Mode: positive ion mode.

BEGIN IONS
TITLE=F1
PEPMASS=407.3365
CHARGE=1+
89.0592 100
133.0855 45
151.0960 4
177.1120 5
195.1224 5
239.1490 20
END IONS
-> Laureth-5, C22H46O6, [M+H]+, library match (level 2). SMILES CCCCCCCCCCCCOCCOCCOCCOCCOCCO Branching and double-bond position are not determined by this spectrum. Class: Organooxygen compounds. It comes off at 651 s.
Peak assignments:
239.1490 C10H23O6+
195.1224 C8H19O5+
151.0960 C6H15O4+

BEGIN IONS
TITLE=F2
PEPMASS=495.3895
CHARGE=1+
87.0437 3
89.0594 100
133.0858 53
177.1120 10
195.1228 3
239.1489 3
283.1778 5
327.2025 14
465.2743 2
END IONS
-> C26H55O8+; most likely C26H54O8 as [M+H]+. No structure assigned. Likely class: Organooxygen compounds. Estimated probability 0.98. It comes off at 652 s.
Peak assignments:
177.1120 C8H17O4+
133.0858 C6H13O3+
89.0594 C4H9O2+
Ranked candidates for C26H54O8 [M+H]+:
Dodecylheptaglycol, CCCCCCCCCCCCOCCOCCOCCOCCOCCOCCOCCO 0.45
CCCCCCCC(CCCC)OCCOCCOCCOCCOCCOCCOCCO 0.04
CCCCCCCCCCC(C)OCCOCCOCCOCCOCCOCCOCCO (in silico) 0.03
none of these 0.48

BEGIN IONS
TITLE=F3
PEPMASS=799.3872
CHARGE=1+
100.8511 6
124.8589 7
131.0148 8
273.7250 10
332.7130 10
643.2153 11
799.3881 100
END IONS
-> Unknown. It comes off at 652 s.

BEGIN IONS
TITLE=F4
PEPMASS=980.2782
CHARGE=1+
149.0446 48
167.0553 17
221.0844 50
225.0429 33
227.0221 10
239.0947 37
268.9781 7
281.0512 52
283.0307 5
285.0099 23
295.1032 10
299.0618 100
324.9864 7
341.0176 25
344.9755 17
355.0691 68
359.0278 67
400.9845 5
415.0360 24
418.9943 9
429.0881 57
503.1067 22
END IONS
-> Unknown. It comes off at 656 s.

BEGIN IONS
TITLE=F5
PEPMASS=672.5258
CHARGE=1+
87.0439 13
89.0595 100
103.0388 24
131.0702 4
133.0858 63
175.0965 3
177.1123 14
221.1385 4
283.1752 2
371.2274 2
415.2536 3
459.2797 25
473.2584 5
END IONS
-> C34H74NO11+; most likely C34H70O11 as [M+NH4]+. No structure assigned. Likely class: Organooxygen compounds. Estimated probability 0.92. It comes off at 660 s.
Peak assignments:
459.2797 C20H43O11+
221.1385 C10H21O5+
177.1123 C8H17O4+
133.0858 C6H13O3+
131.0702 C6H11O3+
103.0388 C4H7O3+
89.0595 C4H9O2+
87.0439 C4H7O2+
Ranked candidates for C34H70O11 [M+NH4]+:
CCCCCCCCCCCCCCOCCOCCOCCOCCOCCOCCOCCOCCOCCOCCO 0.28
CCCCCCCCCCCCC(C)OCCOCCOCCOCCOCCOCCOCCOCCOCCOCCO (in silico) 0.05
none of these 0.67

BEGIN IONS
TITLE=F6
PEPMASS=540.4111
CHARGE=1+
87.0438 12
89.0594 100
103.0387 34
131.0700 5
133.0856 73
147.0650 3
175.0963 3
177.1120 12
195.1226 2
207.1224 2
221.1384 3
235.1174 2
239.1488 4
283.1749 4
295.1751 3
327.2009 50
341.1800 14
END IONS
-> C27H58NO9+; most likely C27H54O9 as [M+NH4]+. No structure assigned. Likely class: Carboxylic acids and derivatives. Estimated probability 0.98. It comes off at 662 s.
Peak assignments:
341.1800 C14H29O9+
327.2009 C14H31O8+
283.1749 C12H27O7+
239.1488 C10H23O6+
177.1120 C8H17O4+
133.0856 C6H13O3+
131.0700 C6H11O3+
103.0387 C4H7O3+
89.0594 C4H9O2+
87.0438 C4H7O2+
Ranked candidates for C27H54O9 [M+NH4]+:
CCCCCCCCCCCCCOCCOCCOCCOCCOCCOCCOCC(=O)O 0.27
CCCCCCCCCCCCCOC(=O)COCCOCCOCCOCCOCCOCCO (in silico) 0.03
none of these 0.70

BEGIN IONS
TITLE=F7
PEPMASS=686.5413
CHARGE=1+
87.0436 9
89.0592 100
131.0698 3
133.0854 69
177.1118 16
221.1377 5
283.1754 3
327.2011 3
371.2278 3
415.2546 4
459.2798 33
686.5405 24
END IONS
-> C35H76NO11+; most likely C35H72O11 as [M+NH4]+. No structure assigned. Estimated probability 0.92. It comes off at 664 s.
Peak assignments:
686.5405 C35H76NO11+ precursor
459.2798 C20H43O11+
415.2546 C18H39O10+
221.1377 C10H21O5+
177.1118 C8H17O4+
133.0854 C6H13O3+
89.0592 C4H9O2+
87.0436 C4H7O2+
Ranked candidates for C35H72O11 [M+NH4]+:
CCCCCCCCCCCCCCCOCCOCCOCCOCCOCCOCCOCCOCCOCCOCCO 0.33
CCCCCCCCCCCCCC(C)OCCOCCOCCOCCOCCOCCOCCOCCOCCOCCO (in silico) 0.04
none of these 0.63

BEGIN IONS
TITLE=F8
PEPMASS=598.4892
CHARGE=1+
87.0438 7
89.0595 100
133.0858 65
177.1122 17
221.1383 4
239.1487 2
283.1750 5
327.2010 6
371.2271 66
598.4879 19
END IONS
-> C31H68NO9+; most likely C31H64O9 as [M+NH4]+. No structure assigned. Estimated probability 0.93. It comes off at 665 s.
Peak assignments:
598.4879 C31H68NO9+ precursor
371.2271 C16H35O9+
327.2010 C14H31O8+
283.1750 C12H27O7+
87.0438 C4H7O2+
Ranked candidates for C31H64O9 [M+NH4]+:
CCCCCCCCCCCCCCCOCCOCCOCCOCCOCCOCCOCCOCCO 0.26
CCCCCCCCCCCCCC(C)OCCOCCOCCOCCOCCOCCOCCOCCO (in silico) 0.05
CC(C)CCCC(C)CCCC(C)CCOCCOCCOCCOCCOCCOCCOCCOCCO 0.04
none of these 0.65

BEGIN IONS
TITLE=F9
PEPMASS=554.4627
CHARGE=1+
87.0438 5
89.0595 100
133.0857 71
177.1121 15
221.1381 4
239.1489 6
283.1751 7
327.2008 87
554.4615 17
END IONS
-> C29H64NO8+; most likely C29H60O8 as [M+NH4]+. No structure assigned. Estimated probability 0.99. It comes off at 665 s.
Peak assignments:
554.4615 C29H64NO8+ precursor
327.2008 C14H31O8+
283.1751 C12H27O7+
239.1489 C10H23O6+
87.0438 C4H7O2+
Ranked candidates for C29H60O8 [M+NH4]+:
CCCCCCCCCCCCCCCOCCOCCOCCOCCOCCOCCOCCO 0.24
CCCCCCCCCCCCCC(C)OCCOCCOCCOCCOCCOCCOCCO (in silico) 0.06
none of these 0.70

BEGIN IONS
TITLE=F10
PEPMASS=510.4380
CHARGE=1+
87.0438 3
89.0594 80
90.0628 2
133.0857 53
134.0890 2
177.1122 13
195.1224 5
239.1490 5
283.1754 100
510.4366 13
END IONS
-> C27H60NO7+; most likely C27H56O7 as [M+NH4]+. No structure assigned. Estimated probability 0.96. It comes off at 666 s.
Peak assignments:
510.4366 C27H60NO7+ precursor
283.1754 C12H27O7+
239.1490 C10H23O6+
195.1224 C8H19O5+
Ranked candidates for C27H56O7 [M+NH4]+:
CCCCCCCCCCCCCCCOCCOCCOCCOCCOCCOCCO 0.36
CCCCCCCCCCCCCC(C)OCCOCCOCCOCCOCCOCCO (in silico) 0.07
none of these 0.57

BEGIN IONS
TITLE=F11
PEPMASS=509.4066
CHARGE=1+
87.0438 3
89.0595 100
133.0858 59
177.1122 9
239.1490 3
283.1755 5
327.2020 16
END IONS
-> C27H57O8+; most likely C27H56O8 as [M+H]+. No structure assigned. Likely class: Organooxygen compounds. Estimated probability 0.97. It comes off at 666 s.
Peak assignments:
327.2020 C14H31O8+
283.1755 C12H27O7+
Ranked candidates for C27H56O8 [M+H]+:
CCCCCCCCCCCCCOCCOCCOCCOCCOCCOCCOCCO 0.17
CCCCCCCCCCCC(C)OCCOCCOCCOCCOCCOCCOCCO (in silico) 0.08
CC(C)CCCCCCCCCCOCCOCCOCCOCCOCCOCCOCCO 0.04
none of these 0.71

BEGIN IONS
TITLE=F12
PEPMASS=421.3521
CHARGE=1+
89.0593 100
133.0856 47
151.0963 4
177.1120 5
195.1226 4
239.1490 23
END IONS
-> C23H49O6+; most likely C23H48O6 as [M+H]+. No structure assigned. Likely class: Organooxygen compounds. Estimated probability 0.99. It comes off at 667 s.
Peak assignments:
239.1490 C10H23O6+
151.0963 C6H15O4+
Ranked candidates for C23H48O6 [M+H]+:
2-[2-[2-[2-(2-tridecoxyethoxy)ethoxy]ethoxy]ethoxy]ethanol, CCCCCCCCCCCCCOCCOCCOCCOCCOCCO 0.16
CCCCCCCCCCCC(C)OCCOCCOCCOCCOCCO (in silico) 0.08
none of these 0.76

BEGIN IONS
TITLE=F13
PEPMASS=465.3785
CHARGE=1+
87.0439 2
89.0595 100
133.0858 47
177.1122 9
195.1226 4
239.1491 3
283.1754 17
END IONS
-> C25H53O7+; most likely C25H52O7 as [M+H]+. No structure assigned. Likely class: Organooxygen compounds. Estimated probability 0.99. It comes off at 667 s.
Peak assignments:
283.1754 C12H27O7+
Ranked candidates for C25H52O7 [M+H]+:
CCCCCCCCCCCCCOCCOCCOCCOCCOCCOCCO 0.18
CCCCCCCCCCCC(C)OCCOCCOCCOCCOCCOCCO (in silico) 0.09
none of these 0.73

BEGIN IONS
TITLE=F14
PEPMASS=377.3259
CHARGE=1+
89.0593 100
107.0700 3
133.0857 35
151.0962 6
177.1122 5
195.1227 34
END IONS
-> C21H45O5+; most likely C21H44O5 as [M+H]+. No structure assigned. Likely class: Organooxygen compounds. Estimated probability 0.98. It comes off at 668 s.
Peak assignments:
195.1227 C8H19O5+
151.0962 C6H15O4+
Ranked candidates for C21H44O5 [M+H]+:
2-[2-[2-(2-tridecoxyethoxy)ethoxy]ethoxy]ethanol, CCCCCCCCCCCCCOCCOCCOCCOCCO 0.46
2-[2-[2-[2-(11-methyldodecoxy)ethoxy]ethoxy]ethoxy]ethanol, CC(C)CCCCCCCCCCOCCOCCOCCOCCO 0.03
none of these 0.51

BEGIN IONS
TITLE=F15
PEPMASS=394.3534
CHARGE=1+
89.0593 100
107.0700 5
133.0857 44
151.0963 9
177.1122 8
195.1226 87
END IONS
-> C21H48NO5+; most likely C21H44O5 as [M+NH4]+. No structure assigned. Likely class: Organooxygen compounds. Estimated probability 0.98. It comes off at 668 s.
Peak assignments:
195.1226 C8H19O5+
151.0963 C6H15O4+
107.0700 C4H11O3+
Ranked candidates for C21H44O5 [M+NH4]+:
2-[2-[2-(2-tridecoxyethoxy)ethoxy]ethoxy]ethanol, CCCCCCCCCCCCCOCCOCCOCCOCCO 0.13
2-[2-[2-(2-tridecan-7-yloxyethoxy)ethoxy]ethoxy]ethanol, CCCCCCC(CCCCCC)OCCOCCOCCOCCO 0.06
CCCCCCCCCCCC(C)OCCOCCOCCOCCO (in silico) 0.04
none of these 0.77

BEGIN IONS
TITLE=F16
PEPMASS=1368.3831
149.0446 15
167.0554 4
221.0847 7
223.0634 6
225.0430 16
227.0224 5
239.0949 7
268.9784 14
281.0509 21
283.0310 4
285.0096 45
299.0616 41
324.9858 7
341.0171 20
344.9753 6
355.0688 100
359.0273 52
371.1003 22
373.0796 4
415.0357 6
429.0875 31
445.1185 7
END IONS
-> Unknown. It comes off at 669 s.

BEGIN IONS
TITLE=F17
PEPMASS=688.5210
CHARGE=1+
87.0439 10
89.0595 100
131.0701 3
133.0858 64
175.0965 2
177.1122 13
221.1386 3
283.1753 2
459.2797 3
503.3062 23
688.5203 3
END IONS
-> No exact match. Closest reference: Polidocanol, CCCCCCCCCCCCOCCOCCOCCOCCOCCOCCOCCOCCOCCO ([M+NH4]+ 600.4681), shifted by +88.0524 (+C4H8O2). Formula C34H70O12, [M+NH4]+. The formula is firmer than the structure. It comes off at 671 s.
Peak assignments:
688.5203 C34H74NO12+ precursor
503.3062 C22H47O12+
459.2797 C20H43O11+
283.1753 C12H27O7+
221.1386 C10H21O5+
177.1122 C8H17O4+
175.0965 C8H15O4+
133.0858 C6H13O3+
131.0701 C6H11O3+
89.0595 C4H9O2+
87.0439 C4H7O2+

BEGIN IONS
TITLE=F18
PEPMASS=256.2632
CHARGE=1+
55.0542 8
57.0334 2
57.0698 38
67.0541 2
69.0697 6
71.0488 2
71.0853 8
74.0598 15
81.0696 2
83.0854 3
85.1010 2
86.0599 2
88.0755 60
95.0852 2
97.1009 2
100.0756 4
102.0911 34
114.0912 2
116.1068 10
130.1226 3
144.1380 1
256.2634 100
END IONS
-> C16H33NO, seen as [M+H]+. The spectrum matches Palmitamide, CCCCCCCCCCCCCCCC(N)=O (MSI level 2). Shorthand FA 16:0 amide. Chain, branch and double-bond positions are not determined. Class: Lipids and lipid-like molecules > Fatty Acyls. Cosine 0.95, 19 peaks. It comes off at 671 s.
Peak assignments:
256.2634 C16H34NO+ precursor
130.1226 C7H16NO+
116.1068 C6H14NO+
102.0911 C5H12NO+
100.0756 C5H10NO+
97.1009 C7H13+
95.0852 C7H11+
88.0755 C4H10NO+
86.0599 C4H8NO+
85.1010 C6H13+
83.0854 C6H11+
81.0696 C6H9+
74.0598 C3H8NO+
71.0853 C5H11+
71.0488 C4H7O+
69.0697 C5H9+
67.0541 C5H7+
57.0698 C4H9+
55.0542 C4H7+

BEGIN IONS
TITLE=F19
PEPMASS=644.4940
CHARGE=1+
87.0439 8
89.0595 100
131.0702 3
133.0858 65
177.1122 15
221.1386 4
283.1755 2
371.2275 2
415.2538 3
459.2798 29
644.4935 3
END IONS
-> Level 3: related to the [M+NH4]+ ion of Polidocanol, CCCCCCCCCCCCOCCOCCOCCOCCOCCOCCOCCOCCOCCO, with +C2H4O (+44.0262 Da). Ion C32H70NO11+, neutral C32H66O11. The link is tentative. It comes off at 672 s.
Peak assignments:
644.4935 C32H70NO11+ precursor
459.2798 C20H43O11+
415.2538 C18H39O10+
371.2275 C16H35O9+
283.1755 C12H27O7+
221.1386 C10H21O5+
177.1122 C8H17O4+
133.0858 C6H13O3+
131.0702 C6H11O3+
89.0595 C4H9O2+
87.0439 C4H7O2+

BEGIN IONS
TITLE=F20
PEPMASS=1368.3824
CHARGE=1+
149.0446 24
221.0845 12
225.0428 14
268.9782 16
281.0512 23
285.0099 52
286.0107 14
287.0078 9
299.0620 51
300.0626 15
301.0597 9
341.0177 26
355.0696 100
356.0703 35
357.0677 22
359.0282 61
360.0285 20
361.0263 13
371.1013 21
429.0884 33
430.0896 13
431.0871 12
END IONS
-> Unassigned. It comes off at 674 s.

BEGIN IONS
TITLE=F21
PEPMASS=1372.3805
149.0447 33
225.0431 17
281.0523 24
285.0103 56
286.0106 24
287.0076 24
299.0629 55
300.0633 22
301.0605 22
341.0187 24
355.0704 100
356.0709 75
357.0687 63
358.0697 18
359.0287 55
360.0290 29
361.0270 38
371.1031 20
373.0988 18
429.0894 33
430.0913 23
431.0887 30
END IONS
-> Unassigned. It comes off at 674 s.

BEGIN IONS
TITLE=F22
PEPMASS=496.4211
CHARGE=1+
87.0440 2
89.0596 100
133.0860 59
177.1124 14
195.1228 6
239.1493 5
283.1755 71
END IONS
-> C26H58NO7+; most likely C26H54O7 as [M+NH4]+. No structure assigned. Likely class: Organooxygen compounds. Estimated probability 0.92. It comes off at 680 s.
Peak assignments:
283.1755 C12H27O7+
239.1493 C10H23O6+
195.1228 C8H19O5+
Ranked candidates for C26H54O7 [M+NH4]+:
3,6,9,12,15,18-Hexaoxadotriacontan-1-ol, CCCCCCCCCCCCCCOCCOCCOCCOCCOCCOCCO 0.30
CCCCCCCCCCCCC(C)OCCOCCOCCOCCOCCOCCO (in silico) 0.07
none of these 0.63

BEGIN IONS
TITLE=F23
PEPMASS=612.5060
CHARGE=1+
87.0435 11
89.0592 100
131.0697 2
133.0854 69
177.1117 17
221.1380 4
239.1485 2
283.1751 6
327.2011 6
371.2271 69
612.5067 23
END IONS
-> C32H70NO9+; most likely C32H66O9 as [M+NH4]+. No structure assigned. Estimated probability 0.95. It comes off at 681 s.
Peak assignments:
612.5067 C32H70NO9+ precursor
371.2271 C16H35O9+
327.2011 C14H31O8+
283.1751 C12H27O7+
87.0435 C4H7O2+
Ranked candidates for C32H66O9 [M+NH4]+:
CCCCCCCCCCCCCCCCOCCOCCOCCOCCOCCOCCOCCOCCO 0.49
CCCCCCCCCCCCCCC(C)OCCOCCOCCOCCOCCOCCOCCOCCO (in silico) 0.03
none of these 0.48

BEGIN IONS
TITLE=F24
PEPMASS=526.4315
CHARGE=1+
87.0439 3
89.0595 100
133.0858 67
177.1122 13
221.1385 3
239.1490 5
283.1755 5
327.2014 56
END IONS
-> C27H60NO8+; most likely C27H56O8 as [M+NH4]+. No structure assigned. Likely class: Organooxygen compounds. Estimated probability 0.99. It comes off at 682 s.
Peak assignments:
327.2014 C14H31O8+
283.1755 C12H27O7+
239.1490 C10H23O6+
Ranked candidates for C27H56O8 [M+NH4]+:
CCCCCCCCCCCCCOCCOCCOCCOCCOCCOCCOCCO 0.19
CCCCCCCCCCCC(C)OCCOCCOCCOCCOCCOCCOCCO (in silico) 0.10
none of these 0.71

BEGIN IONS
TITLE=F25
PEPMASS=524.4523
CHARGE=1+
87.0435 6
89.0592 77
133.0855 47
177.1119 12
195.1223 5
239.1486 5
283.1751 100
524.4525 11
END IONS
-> C28H62NO7+; most likely C28H58O7 as [M+NH4]+. No structure assigned. Estimated probability 0.94. It comes off at 683 s.
Peak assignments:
524.4525 C28H62NO7+ precursor
283.1751 C12H27O7+
239.1486 C10H23O6+
195.1223 C8H19O5+
87.0435 C4H7O2+
Ranked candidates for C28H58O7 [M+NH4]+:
CCCCCCCCCCCCCCCCOCCOCCOCCOCCOCCOCCO 0.45
CCCCCCCCCCCCCCC(C)OCCOCCOCCOCCOCCOCCO (in silico) 0.04
none of these 0.51

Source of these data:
Organism: Amycolatopsis japonicum
Acquired on: Orbitrap ID-X
Preparation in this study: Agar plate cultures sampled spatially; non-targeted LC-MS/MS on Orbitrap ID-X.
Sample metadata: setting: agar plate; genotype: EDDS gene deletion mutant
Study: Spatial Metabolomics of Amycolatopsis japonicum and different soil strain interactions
